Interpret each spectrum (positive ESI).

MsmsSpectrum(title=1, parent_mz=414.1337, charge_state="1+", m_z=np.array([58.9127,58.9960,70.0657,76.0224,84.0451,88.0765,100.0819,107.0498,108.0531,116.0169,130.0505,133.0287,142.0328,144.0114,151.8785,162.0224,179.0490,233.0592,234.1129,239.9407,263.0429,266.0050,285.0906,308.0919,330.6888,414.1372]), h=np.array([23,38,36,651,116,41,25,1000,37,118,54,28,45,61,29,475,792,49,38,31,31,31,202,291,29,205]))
Putatively S-(4-Hydroxybenzyl)glutathione (C17H23N3O7S, [M+H]+): O=C(CCC(N)C(=O)O)NC(CSCc1ccc(O)cc1)C(=O)NCC(=O)O Alternative with the same formula: C=CC=CC=CC(=O)NC(CCC(=O)NC(CS)C(=O)NCC(=O)O)C(=O)O. Class: Organic acids and derivatives / Carboxylic acids and derivatives. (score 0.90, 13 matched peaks). It comes off at 4.0 min.
Fragment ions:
  58.9960: C2H3S+
  76.0224: C2H6NS+
  84.0451: C4H6NO+
  107.0498: C7H7O+
  116.0169: C4H6NOS+
  130.0505: C5H8NO3+
  142.0328: C6H8NOS+
  144.0114: C5H6NO2S+
  162.0224: C5H8NO3S+
  179.0490: C5H11N2O3S+
  308.0919: C10H18N3O6S+
  414.1372: C17H24N3O7S+ (precursor)

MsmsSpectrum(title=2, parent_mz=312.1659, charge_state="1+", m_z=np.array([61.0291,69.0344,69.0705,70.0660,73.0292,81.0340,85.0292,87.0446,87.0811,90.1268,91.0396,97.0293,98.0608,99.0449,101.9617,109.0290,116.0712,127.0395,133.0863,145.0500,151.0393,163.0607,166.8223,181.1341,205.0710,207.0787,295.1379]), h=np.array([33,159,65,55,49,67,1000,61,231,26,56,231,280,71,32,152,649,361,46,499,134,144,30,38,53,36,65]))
Ion formula C12H26NO8+; adduct and structure open. Confidence 1.00. It comes off at 4.1 min.
Fragment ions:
  69.0344: C4H5O+
  69.0705: C5H9+
  73.0292: C3H5O2+
  81.0340: C5H5O+
  85.0292: C4H5O2+
  87.0446: C4H7O2+
  87.0811: C5H11O+
  91.0396: C3H7O3+
  97.0293: C5H5O2+
  99.0449: C5H7O2+
  109.0290: C6H5O2+
  127.0395: C6H7O3+
  133.0863: C6H13O3+
  145.0500: C6H9O4+
  151.0393: C8H7O3+
  163.0607: C6H11O5+

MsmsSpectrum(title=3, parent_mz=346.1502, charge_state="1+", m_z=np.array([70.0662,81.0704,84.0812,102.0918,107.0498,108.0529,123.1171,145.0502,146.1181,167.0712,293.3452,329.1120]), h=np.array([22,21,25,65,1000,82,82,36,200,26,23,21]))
C15H24NO8+; most likely C15H20O8 as [M+NH4]+. No structure assigned. Confidence 0.95. It comes off at 4.1 min.
Fragment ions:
  107.0498: C7H7O+
  123.1171: C9H15+

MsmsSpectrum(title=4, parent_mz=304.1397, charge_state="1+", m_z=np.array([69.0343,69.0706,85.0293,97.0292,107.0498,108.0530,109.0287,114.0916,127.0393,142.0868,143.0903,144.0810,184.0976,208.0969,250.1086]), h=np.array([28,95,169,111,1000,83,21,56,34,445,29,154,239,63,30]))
Ion formula C13H22NO7+; adduct and structure open. Confidence 1.00. It comes off at 4.1 min.
Fragment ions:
  69.0706: C5H9+
  85.0293: C4H5O2+
  97.0292: C5H5O2+
  107.0498: C7H7O+
  114.0916: C6H12NO+
  142.0868: C7H12NO2+
  144.0810: C10H10N+
  184.0976: C9H14NO3+

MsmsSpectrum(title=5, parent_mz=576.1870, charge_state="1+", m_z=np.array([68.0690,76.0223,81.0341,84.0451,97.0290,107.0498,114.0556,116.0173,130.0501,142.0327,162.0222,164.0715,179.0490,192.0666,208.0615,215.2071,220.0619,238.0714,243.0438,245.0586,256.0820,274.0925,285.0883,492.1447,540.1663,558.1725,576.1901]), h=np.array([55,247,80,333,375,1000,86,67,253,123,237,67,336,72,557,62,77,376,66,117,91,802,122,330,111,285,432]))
C23H34N3O12S+; most likely C23H33N3O12S as [M+H]+. No structure assigned. Class: Carboxylic acids and derivatives. Confidence 0.97. It comes off at 4.1 min.
Fragment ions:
  76.0223: C2H6NS+
  81.0341: C5H5O+
  84.0451: C4H6NO+
  97.0290: C5H5O2+
  107.0498: C7H7O+
  114.0556: C5H8NO2+
  116.0173: C4H6NOS+
  130.0501: C5H8NO3+
  142.0327: C6H8NOS+
  164.0715: C9H10NO2+
  179.0490: C5H11N2O3S+
  192.0666: C10H10NO3+
  208.0615: C10H10NO4+
  220.0619: C11H10NO4+
  238.0714: C11H12NO5+
  256.0820: C11H14NO6+
  285.0883: C15H13N2O4+
  492.1447: C22H26N3O8S+
  540.1663: C23H30N3O10S+
  576.1901: C23H34N3O12S+ (precursor)

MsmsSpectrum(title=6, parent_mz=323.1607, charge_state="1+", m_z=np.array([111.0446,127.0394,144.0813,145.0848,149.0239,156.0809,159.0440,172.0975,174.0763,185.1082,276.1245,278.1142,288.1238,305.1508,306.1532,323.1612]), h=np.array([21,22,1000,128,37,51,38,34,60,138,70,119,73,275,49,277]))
C16H23N2O5+; most likely C16H22N2O5 as [M+H]+. No structure assigned. Confidence 0.95. It comes off at 4.1 min.
Chance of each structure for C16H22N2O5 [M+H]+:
  OCC1OC(O)C(NCCc2c[nH]c3ccccc23)C(O)C1O (in silico) (7%)
  NCCc1cn(C2OC(CO)C(O)C(O)C2O)c2ccccc12 (6%)
  OCC1OC(NCCc2c[nH]c3ccccc23)C(O)C(O)C1O (in silico) (3%)
  something else (84%)
Fragment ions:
  144.0813: C10H10N+
  156.0809: C11H10N+
  174.0763: C7H12NO4+
  185.1082: C12H13N2+
  276.1245: C15H18NO4+
  288.1238: C16H18NO4+
  305.1508: C16H21N2O4+
  323.1612: C16H23N2O5+ (precursor)

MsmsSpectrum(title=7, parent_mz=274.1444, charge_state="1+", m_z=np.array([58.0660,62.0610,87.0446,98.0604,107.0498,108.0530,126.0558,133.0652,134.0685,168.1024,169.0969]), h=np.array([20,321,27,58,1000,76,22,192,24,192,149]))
C16H20NO3+; most likely C16H19NO3 as [M+H]+. No structure assigned. Confidence 0.97. It comes off at 4.1 min.
Chance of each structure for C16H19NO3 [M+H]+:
  OCCN(Cc1ccccc1O)Cc1ccccc1O (32%)
  something else (68%)
Fragment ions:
  62.0610: C2H8NO+
  98.0604: C5H8NO+
  107.0498: C7H7O+
  133.0652: C9H9O+
  168.1024: C9H14NO2+

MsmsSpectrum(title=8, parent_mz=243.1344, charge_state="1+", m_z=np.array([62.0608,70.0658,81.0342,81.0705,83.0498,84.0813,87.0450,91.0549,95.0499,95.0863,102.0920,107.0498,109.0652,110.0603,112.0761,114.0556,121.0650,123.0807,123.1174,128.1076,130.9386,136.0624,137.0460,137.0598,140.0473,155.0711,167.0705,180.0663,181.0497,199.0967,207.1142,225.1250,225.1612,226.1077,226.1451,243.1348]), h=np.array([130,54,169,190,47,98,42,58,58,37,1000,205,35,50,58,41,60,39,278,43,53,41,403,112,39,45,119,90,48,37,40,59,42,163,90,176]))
Ion formula C11H19N2O4+; adduct and structure open. Confidence 0.98. It comes off at 4.2 min.
Fragment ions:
  62.0608: C2H8NO+
  70.0658: C4H8N+
  81.0342: C5H5O+
  81.0705: C6H9+
  83.0498: C5H7O+
  84.0813: C5H10N+
  87.0450: C4H7O2+
  91.0549: C7H7+
  95.0499: C6H7O+
  102.0920: C5H12NO+
  107.0498: C7H7O+
  110.0603: C6H8NO+
  112.0761: C6H10NO+
  114.0556: C5H8NO2+
  121.0650: C8H9O+
  123.1174: C9H15+
  128.1076: C7H14NO+
  137.0598: C8H9O2+
  155.0711: C8H11O3+
  167.0705: C9H11O3+
  180.0663: C9H10NO3+
  225.1250: C11H17N2O3+
  226.1077: C11H16NO4+
  243.1348: C11H19N2O4+ (precursor)

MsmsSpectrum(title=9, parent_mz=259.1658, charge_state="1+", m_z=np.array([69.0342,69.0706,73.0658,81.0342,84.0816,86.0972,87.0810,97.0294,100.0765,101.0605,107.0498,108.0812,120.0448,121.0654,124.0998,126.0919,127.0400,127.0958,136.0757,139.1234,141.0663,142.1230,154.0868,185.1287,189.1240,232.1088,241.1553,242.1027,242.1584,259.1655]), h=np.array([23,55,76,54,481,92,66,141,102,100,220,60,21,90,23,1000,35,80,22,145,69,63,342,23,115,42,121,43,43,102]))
C12H23N2O4+; most likely C12H22N2O4 as [M+H]+. No structure assigned. Confidence 0.93. It comes off at 4.2 min.
Fragment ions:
  69.0706: C5H9+
  73.0658: C4H9O+
  81.0342: C5H5O+
  84.0816: C5H10N+
  86.0972: C5H12N+
  87.0810: C5H11O+
  97.0294: C5H5O2+
  100.0765: C5H10NO+
  101.0605: C5H9O2+
  107.0498: C7H7O+
  108.0812: C7H10N+
  121.0654: C8H9O+
  126.0919: C7H12NO+
  139.1234: C8H15N2+
  141.0663: C6H9N2O2+
  142.1230: C8H16NO+
  154.0868: C8H12NO2+
  189.1240: C8H17N2O3+
  241.1553: C12H21N2O3+
  259.1655: C12H23N2O4+ (precursor)

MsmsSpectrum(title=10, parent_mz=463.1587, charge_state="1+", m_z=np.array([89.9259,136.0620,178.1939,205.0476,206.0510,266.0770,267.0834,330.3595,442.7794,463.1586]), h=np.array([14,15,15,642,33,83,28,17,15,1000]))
C21H28NaO10+; most likely C21H28O10 as [M+Na]+. No structure assigned. Confidence 0.96. It comes off at 4.2 min.
Chance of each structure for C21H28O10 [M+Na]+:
  COc1cc(C(O)C(CO)Oc2c(OC)cc(C(O)C(O)CO)cc2OC)ccc1O (56%)
  something else (44%)
Fragment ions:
  205.0476: C9H10NaO4+
  266.0770: C11H15NaO6+•
  463.1586: C21H28NaO10+ (precursor)

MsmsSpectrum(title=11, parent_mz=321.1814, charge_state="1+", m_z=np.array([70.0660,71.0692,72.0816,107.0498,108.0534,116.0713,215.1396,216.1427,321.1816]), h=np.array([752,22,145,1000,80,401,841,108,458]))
C17H25N2O4+; most likely C17H24N2O4 as [M+H]+. No structure assigned. Class: Carboxylic acids and derivatives. Confidence 0.97. It comes off at 4.2 min.
Chance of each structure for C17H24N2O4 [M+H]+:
  CC(C)C(NCc1ccccc1O)C(=O)N1CCCC1C(=O)O (in silico) (13%)
  something else (87%)
Fragment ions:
  70.0660: C4H8N+
  72.0816: C4H10N+
  107.0498: C7H7O+
  116.0713: C5H10NO2+
  215.1396: C10H19N2O3+
  321.1816: C17H25N2O4+ (precursor)

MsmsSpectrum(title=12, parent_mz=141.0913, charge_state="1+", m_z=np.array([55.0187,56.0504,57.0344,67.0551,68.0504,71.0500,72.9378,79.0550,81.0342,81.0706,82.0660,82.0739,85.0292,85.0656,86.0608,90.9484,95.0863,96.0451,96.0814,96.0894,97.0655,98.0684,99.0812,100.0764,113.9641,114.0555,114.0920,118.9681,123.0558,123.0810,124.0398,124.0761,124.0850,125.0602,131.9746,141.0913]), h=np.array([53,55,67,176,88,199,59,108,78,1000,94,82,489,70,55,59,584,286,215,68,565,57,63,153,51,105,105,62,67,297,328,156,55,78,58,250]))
Ion formula C8H13O2+; adduct and structure open. Confidence 1.00. It comes off at 4.3 min.
Chance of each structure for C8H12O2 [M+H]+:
  Vinylcyclohexene dioxide, C1CC2OC2CC1C1CO1 (10%)
  2,2,4,4-Tetramethylcyclobutanedione, CC1(C)C(=O)C(C)(C)C1=O (3%)
  something else (87%)
Fragment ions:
  55.0187: C3H3O+
  57.0344: C3H5O+
  67.0551: C5H7+
  71.0500: C4H7O+
  79.0550: C6H7+
  81.0342: C5H5O+
  81.0706: C6H9+
  85.0292: C4H5O2+
  85.0656: C5H9O+
  95.0863: C7H11+
  97.0655: C6H9O+
  99.0812: C6H11O+
  123.0810: C8H11O+
  125.0602: C7H9O2+
  141.0913: C8H13O2+ (precursor)

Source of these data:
Organism or sample type: Cyrtopodium glutiniferum
MS platform: Q Exactive Plus
Study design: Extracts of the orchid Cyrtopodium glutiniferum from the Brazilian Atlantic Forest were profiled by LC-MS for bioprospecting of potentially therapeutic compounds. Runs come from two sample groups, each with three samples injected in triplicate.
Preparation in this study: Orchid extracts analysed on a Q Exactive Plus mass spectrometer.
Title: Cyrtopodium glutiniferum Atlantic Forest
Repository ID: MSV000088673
